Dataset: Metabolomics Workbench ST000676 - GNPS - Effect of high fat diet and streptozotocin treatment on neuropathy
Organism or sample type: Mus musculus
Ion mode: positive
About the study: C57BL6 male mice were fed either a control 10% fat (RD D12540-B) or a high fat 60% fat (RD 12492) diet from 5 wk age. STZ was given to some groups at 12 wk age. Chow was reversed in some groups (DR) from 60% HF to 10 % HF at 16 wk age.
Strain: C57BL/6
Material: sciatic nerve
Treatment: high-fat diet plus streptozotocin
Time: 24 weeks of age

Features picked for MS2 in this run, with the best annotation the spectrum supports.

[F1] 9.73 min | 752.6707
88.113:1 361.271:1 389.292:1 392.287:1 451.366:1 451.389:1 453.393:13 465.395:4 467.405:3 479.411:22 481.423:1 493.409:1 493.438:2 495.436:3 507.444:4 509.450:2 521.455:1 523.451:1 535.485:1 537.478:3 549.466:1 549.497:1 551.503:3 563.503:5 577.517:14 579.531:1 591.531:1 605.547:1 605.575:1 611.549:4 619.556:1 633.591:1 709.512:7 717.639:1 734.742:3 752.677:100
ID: triacylglycerol; TG 43:1; C46H86O6; [M+NH4]+.
Assigned peaks: 752.677 = C46H90NO6+ (precursor); 717.639 = C46H85O5+; 605.547 = C39H73O4+; 591.531 = C38H71O4+; 579.531 = C37H71O4+; 577.517 = C37H69O4+; 563.503 = C36H67O4+; 551.503 = C35H67O4+; 521.455 = C33H61O4+; 507.444 = C32H59O4+; 481.423 = C30H57O4+; 479.411 = C30H55O4+; 465.395 = C29H53O4+; 453.393 = C28H53O4+

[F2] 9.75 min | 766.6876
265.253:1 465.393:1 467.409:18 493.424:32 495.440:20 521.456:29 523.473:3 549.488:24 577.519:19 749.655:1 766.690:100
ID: triacylglycerol; TG 44:1; C47H88O6; [M+NH4]+.
Assigned peaks: 766.690 = C47H92NO6+ (precursor); 577.519 = C37H69O4+; 549.488 = C35H65O4+; 523.473 = C33H63O4+; 521.456 = C33H61O4+; 495.440 = C31H59O4+; 493.424 = C31H57O4+; 467.409 = C29H55O4+

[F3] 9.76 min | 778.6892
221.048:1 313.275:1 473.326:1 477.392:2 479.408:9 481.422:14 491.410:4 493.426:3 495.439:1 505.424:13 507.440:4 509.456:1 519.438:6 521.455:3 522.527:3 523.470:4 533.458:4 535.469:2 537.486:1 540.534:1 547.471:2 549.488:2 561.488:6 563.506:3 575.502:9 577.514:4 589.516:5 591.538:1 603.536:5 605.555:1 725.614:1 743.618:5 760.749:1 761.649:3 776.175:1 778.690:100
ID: Level 3: TG 45:2 | C48H88O6 | [M+NH4]+.
Assigned peaks: 778.690 = C48H92NO6+ (precursor); 603.536 = C39H71O4+; 591.538 = C38H71O4+; 589.516 = C38H69O4+; 575.502 = C37H67O4+; 563.506 = C36H67O4+; 561.488 = C36H65O4+; 549.488 = C35H65O4+; 547.471 = C35H63O4+; 540.534 = C34H70NO3+; 537.486 = C34H65O4+; 535.469 = C34H63O4+; 533.458 = C34H61O4+; 523.470 = C33H63O4+; 522.527 = C34H68NO2+; 521.455 = C33H61O4+; 519.438 = C33H59O4+; 509.456 = C32H61O4+; 507.440 = C32H59O4+; 505.424 = C32H57O4+; 495.439 = C31H59O4+; 493.426 = C31H57O4+; 491.410 = C31H55O4+; 481.422 = C30H57O4+; 479.408 = C30H55O4+; 477.392 = C30H53O4+
